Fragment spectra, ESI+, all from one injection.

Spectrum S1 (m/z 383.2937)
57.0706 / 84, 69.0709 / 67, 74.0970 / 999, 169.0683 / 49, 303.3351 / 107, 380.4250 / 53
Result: Not annotated. Retention time: 11.2 min.

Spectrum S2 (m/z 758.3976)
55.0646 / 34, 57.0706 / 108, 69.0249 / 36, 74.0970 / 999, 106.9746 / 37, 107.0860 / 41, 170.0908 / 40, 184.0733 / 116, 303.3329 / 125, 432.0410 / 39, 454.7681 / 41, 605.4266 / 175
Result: Unknown. Retention time: 10.9 min.

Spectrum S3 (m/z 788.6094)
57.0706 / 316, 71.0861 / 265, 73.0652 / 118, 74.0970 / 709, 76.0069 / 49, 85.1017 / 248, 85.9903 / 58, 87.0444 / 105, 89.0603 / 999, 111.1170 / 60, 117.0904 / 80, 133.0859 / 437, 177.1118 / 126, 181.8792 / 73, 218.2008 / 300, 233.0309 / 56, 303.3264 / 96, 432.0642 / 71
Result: The ion is C40H86NO13+. Likely class: Organooxygen compounds. Retention time: 11.3 min.
Fragment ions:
  177.1118 C8H17O4+
  133.0859 C6H13O3+
  117.0904 C6H13O2+
  111.1170 C8H15+
  89.0603 C4H9O2+
  87.0444 C4H7O2+
  85.1017 C6H13+
  73.0652 C4H9O+
  71.0861 C5H11+
  57.0706 C4H9+

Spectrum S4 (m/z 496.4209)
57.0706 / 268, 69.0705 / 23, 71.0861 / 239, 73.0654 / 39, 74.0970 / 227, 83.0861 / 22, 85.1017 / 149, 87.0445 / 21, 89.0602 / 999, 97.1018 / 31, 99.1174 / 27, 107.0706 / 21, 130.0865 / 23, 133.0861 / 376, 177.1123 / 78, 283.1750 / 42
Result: The ion is C26H58NO7+. Retention time: 10.9 min.
Fragment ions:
  283.1750 C12H27O7+
  85.1017 C6H13+
  71.0861 C5H11+
  57.0706 C4H9+

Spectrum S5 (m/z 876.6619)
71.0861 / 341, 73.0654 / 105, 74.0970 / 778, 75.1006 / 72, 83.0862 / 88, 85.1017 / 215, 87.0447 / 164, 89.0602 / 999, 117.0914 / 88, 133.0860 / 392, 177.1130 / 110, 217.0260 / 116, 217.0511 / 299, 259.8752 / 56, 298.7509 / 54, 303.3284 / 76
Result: The ion is C44H94NO15+. Likely class: Organooxygen compounds. Retention time: 11.3 min.
Fragment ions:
  177.1130 C8H17O4+
  133.0860 C6H13O3+
  117.0914 C6H13O2+
  89.0602 C4H9O2+
  87.0447 C4H7O2+
  85.1017 C6H13+
  83.0862 C6H11+
  73.0654 C4H9O+
  71.0861 C5H11+

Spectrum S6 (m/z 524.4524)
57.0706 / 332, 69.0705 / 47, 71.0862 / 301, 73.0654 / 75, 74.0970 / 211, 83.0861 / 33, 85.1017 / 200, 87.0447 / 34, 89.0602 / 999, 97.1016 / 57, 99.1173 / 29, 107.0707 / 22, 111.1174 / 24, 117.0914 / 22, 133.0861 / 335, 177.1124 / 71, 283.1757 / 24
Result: The ion is C28H62NO7+. Retention time: 11.4 min.
Fragment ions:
  97.1016 C7H13+
  85.1017 C6H13+
  73.0654 C4H9O+
  71.0862 C5H11+
  69.0705 C5H9+
  57.0706 C4H9+

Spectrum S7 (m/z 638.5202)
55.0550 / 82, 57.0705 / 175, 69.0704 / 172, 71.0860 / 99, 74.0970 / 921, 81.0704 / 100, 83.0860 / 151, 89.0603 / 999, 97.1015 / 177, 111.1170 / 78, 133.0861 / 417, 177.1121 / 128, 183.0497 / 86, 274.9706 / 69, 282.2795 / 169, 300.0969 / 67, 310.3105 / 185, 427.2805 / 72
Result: The ion is C34H72NO9+. Retention time: 11.4 min.
Fragment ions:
  310.3105 C20H40NO+
  282.2795 C18H36NO+
  183.0497 C5H11O7+
  111.1170 C8H15+
  97.1015 C7H13+
  83.0860 C6H11+
  81.0704 C6H9+
  71.0860 C5H11+
  69.0704 C5H9+
  57.0705 C4H9+
  55.0550 C4H7+

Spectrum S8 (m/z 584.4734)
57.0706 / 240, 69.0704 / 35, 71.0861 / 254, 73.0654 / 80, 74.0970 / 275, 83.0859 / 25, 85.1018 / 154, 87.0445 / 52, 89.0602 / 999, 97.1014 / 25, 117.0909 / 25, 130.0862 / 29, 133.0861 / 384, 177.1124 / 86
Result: The ion is C30H66NO9+. Retention time: 10.9 min.
Fragment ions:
  177.1124 C8H17O4+
  133.0861 C6H13O3+
  89.0602 C4H9O2+
  87.0445 C4H7O2+
  85.1018 C6H13+
  73.0654 C4H9O+
  71.0861 C5H11+
  57.0706 C4H9+

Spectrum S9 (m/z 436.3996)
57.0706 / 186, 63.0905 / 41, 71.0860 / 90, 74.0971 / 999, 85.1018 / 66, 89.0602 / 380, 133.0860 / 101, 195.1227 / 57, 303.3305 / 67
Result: The ion is C24H54NO5+. Likely class: Organooxygen compounds. Retention time: 11.4 min.
Fragment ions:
  195.1227 C8H19O5+
  85.1018 C6H13+
  71.0860 C5H11+
  57.0706 C4H9+

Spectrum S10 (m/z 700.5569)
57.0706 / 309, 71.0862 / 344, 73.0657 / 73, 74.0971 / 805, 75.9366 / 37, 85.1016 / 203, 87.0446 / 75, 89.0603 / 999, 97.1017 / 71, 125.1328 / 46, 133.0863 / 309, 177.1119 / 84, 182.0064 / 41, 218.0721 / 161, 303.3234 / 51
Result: The ion is C36H78NO11+. Likely class: Organooxygen compounds. Retention time: 11.3 min.
Fragment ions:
  177.1119 C8H17O4+
  133.0863 C6H13O3+
  125.1328 C9H17+
  97.1017 C7H13+
  89.0603 C4H9O2+
  87.0446 C4H7O2+
  85.1016 C6H13+
  73.0657 C4H9O+
  71.0862 C5H11+
  57.0706 C4H9+

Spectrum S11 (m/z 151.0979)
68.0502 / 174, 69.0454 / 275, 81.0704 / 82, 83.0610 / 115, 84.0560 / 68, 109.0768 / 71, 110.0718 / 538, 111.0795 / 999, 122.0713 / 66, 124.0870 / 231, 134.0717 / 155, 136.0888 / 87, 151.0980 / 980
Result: The ion is C7H11N4+. Retention time: 11.6 min.
Fragment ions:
  151.0980 C7H11N4+ precursor
  134.0717 C7H8N3+ (NH3 lost)
  124.0870 C6H10N3+ (HCN lost)
  122.0713 C6H8N3+ (CH3N lost)
  110.0718 C5H8N3+ (C2H3N lost)
  109.0768 C6H9N2+ (CH2N2 lost)
  84.0560 C3H6N3+ (C4H5N lost)
  83.0610 C4H7N2+ (C3H4N2 lost)
  69.0454 C3H5N2+ (C4H6N2 lost)
  68.0502 C4H6N+ (C3H5N3 lost)

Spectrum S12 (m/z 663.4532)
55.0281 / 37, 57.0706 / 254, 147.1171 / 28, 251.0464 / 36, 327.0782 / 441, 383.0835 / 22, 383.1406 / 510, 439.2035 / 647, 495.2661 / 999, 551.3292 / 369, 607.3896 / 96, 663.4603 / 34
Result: No annotation. Retention time: 11.7 min.

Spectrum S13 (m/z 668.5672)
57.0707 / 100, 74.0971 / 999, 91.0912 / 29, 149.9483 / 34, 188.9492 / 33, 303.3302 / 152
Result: No annotation. Retention time: 11.3 min.

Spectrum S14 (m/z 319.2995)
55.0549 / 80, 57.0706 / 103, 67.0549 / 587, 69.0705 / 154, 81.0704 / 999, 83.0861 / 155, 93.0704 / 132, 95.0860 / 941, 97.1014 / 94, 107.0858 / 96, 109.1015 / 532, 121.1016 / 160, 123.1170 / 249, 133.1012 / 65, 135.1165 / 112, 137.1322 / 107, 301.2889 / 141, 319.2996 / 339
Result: The ion is C22H39O+. Likely class: Fatty Acyls. Retention time: 11.6 min.
Fragment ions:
  319.2996 C22H39O+ precursor
  301.2889 C22H37+ (H2O lost)
  137.1322 C10H17+ (C12H22O lost)
  135.1165 C10H15+ (C12H24O lost)
  133.1012 C10H13+ (C12H26O lost)
  123.1170 C9H15+ (C13H24O lost)
  121.1016 C9H13+ (C13H26O lost)
  109.1015 C8H13+
  107.0858 C8H11+
  97.1014 C7H13+
  95.0860 C7H11+
  93.0704 C7H9+
  83.0861 C6H11+
  81.0704 C6H9+
  69.0705 C5H9+
  67.0549 C5H7+
  57.0706 C4H9+
  55.0549 C4H7+

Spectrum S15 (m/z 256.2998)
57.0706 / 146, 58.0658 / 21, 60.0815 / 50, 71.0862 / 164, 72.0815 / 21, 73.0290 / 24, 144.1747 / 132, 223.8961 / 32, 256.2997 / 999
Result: The ion is C17H38N+. Retention time: 11.8 min.
Fragment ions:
  256.2997 C17H38N+ precursor
  144.1747 C9H22N+ (C8H16 lost)
  72.0815 C4H10N+ (C13H28 lost)
  71.0862 C5H11+ (C12H27N lost)
  60.0815 C3H10N+ (C14H28 lost)
  58.0658 C3H8N+ (C14H30 lost)
  57.0706 C4H9+ (C13H29N lost)

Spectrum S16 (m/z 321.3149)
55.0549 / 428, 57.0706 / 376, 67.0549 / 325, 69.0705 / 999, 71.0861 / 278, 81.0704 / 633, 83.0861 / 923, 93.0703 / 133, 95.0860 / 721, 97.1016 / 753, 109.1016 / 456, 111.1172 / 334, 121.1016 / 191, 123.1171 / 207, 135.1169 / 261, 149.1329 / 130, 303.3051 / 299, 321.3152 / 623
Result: The ion is C22H41O+. Likely class: Fatty Acyls. Retention time: 11.7 min.
Fragment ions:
  321.3152 C22H41O+ precursor
  303.3051 C22H39+ (H2O lost)
  149.1329 C11H17+ (C11H24O lost)
  135.1169 C10H15+ (C12H26O lost)
  123.1171 C9H15+ (C13H26O lost)
  121.1016 C9H13+
  111.1172 C8H15+
  109.1016 C8H13+
  97.1016 C7H13+
  95.0860 C7H11+
  93.0703 C7H9+
  83.0861 C6H11+
  81.0704 C6H9+
  71.0861 C5H11+
  69.0705 C5H9+
  67.0549 C5H7+
  57.0706 C4H9+
  55.0549 C4H7+

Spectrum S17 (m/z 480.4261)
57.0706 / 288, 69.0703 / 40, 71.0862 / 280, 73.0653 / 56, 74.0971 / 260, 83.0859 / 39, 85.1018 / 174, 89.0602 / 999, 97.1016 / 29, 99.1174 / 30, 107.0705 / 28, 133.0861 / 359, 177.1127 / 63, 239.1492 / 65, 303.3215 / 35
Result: The ion is C26H58NO6+. Likely class: Organooxygen compounds. Retention time: 11.4 min.
Fragment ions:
  239.1492 C10H23O6+
  85.1018 C6H13+
  73.0653 C4H9O+
  71.0862 C5H11+
  69.0703 C5H9+
  57.0706 C4H9+

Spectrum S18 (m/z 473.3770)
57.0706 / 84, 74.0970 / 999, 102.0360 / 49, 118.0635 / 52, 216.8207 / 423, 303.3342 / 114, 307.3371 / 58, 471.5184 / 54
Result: Unknown. Retention time: 11.0 min.

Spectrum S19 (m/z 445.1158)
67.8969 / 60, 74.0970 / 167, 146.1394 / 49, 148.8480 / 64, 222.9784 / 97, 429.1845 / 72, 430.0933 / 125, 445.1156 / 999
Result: Not annotated. Retention time: 11.7 min.

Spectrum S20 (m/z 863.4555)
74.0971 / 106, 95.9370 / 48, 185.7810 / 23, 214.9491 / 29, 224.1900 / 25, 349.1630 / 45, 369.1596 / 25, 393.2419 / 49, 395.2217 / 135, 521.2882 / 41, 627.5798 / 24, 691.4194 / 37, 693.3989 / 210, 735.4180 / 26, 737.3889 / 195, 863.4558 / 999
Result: No confident match or formula. Retention time: 10.9 min.

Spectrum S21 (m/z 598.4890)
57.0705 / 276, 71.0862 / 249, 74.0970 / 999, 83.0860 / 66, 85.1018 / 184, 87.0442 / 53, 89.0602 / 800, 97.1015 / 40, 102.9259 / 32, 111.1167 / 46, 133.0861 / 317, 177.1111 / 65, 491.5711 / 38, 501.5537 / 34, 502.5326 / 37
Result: The ion is C31H68NO9+. Retention time: 11.1 min.
Fragment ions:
  111.1167 C8H15+
  97.1015 C7H13+
  87.0442 C4H7O2+
  85.1018 C6H13+
  83.0860 C6H11+
  71.0862 C5H11+
  57.0705 C4H9+

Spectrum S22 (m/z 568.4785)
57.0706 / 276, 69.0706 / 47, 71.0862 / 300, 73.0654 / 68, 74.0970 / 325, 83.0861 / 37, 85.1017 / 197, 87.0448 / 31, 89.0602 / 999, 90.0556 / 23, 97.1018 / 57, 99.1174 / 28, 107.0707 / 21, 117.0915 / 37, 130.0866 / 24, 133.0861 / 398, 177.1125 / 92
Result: The ion is C30H66NO8+. Likely class: Organooxygen compounds. Retention time: 11.3 min.
Fragment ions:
  97.1018 C7H13+
  85.1017 C6H13+
  73.0654 C4H9O+
  71.0862 C5H11+
  69.0706 C5H9+
  57.0706 C4H9+

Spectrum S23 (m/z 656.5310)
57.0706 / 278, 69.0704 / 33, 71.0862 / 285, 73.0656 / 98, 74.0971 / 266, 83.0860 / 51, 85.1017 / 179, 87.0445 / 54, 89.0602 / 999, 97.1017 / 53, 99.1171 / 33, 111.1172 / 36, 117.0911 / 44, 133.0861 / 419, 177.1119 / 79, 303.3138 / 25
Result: The ion is C34H74NO10+. Likely class: Organooxygen compounds. Retention time: 11.3 min.
Fragment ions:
  117.0911 C6H13O2+
  97.1017 C7H13+
  87.0445 C4H7O2+
  85.1017 C6H13+
  83.0860 C6H11+
  73.0656 C4H9O+
  71.0862 C5H11+
  57.0706 C4H9+

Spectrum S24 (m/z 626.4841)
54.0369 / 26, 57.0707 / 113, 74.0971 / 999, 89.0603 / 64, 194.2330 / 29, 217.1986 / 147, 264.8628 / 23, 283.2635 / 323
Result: The ion is C32H68NO10+. Likely class: Fatty Acyls. Retention time: 11.0 min.
Fragment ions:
  283.2635 C18H35O2+
  89.0603 C4H9O2+
  57.0707 C4H9+

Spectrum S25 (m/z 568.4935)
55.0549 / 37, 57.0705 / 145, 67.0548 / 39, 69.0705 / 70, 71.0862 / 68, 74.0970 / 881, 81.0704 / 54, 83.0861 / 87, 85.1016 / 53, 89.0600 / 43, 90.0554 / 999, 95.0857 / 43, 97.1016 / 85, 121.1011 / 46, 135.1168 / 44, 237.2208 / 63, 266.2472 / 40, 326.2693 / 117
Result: The ion is C34H66NO5+. Retention time: 11.1 min.
Fragment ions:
  326.2693 C19H36NO3+
  135.1168 C10H15+
  121.1011 C9H13+
  97.1016 C7H13+
  95.0857 C7H11+
  90.0554 C3H8NO2+
  85.1016 C6H13+
  83.0861 C6H11+
  81.0704 C6H9+
  74.0970 C4H12N+
  71.0862 C5H11+
  69.0705 C5H9+
  57.0705 C4H9+

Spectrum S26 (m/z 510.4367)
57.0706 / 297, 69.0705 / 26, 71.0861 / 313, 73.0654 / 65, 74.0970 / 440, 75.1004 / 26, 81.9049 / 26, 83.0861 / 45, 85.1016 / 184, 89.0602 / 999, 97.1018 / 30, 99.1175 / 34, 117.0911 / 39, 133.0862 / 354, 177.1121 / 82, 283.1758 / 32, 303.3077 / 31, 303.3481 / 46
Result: The ion is C27H60NO7+. Likely class: Organooxygen compounds. Retention time: 11.1 min.
Fragment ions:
  85.1016 C6H13+
  83.0861 C6H11+
  73.0654 C4H9O+
  71.0861 C5H11+
  57.0706 C4H9+

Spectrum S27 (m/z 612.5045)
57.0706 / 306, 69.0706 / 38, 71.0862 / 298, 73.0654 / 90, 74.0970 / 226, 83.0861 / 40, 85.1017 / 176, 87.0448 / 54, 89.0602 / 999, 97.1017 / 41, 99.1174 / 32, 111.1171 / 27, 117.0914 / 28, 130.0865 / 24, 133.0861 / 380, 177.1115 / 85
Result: The ion is C32H70NO9+. Likely class: Organooxygen compounds. Retention time: 11.3 min.
Fragment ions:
  97.1017 C7H13+
  87.0448 C4H7O2+
  85.1017 C6H13+
  83.0861 C6H11+
  73.0654 C4H9O+
  71.0862 C5H11+
  57.0706 C4H9+

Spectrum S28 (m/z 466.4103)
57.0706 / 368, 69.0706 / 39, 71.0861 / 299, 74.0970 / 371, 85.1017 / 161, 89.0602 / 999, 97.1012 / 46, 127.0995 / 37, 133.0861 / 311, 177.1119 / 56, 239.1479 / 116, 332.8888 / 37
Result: The ion is C25H56NO6+. Likely class: Organooxygen compounds. Retention time: 11.1 min.
Fragment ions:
  97.1012 C7H13+
  85.1017 C6H13+
  71.0861 C5H11+
  57.0706 C4H9+

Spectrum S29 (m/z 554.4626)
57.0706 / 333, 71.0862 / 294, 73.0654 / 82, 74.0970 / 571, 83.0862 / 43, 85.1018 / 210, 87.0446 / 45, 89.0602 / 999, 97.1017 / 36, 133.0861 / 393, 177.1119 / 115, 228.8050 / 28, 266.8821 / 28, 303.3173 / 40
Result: The ion is C29H64NO8+. Likely class: Organooxygen compounds. Retention time: 11.1 min.
Fragment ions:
  87.0446 C4H7O2+
  85.1018 C6H13+
  83.0862 C6H11+
  73.0654 C4H9O+
  71.0862 C5H11+
  57.0706 C4H9+

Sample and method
Source given for the study: environmental samples
Instrument: Q Exactive HF
Preparation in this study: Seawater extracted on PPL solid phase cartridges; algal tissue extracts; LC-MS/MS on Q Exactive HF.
Setting: kelp forest site 1
Material: seawater dissolved organic matter
Water position: Benthos
Extract: PPL solid phase extraction
Title: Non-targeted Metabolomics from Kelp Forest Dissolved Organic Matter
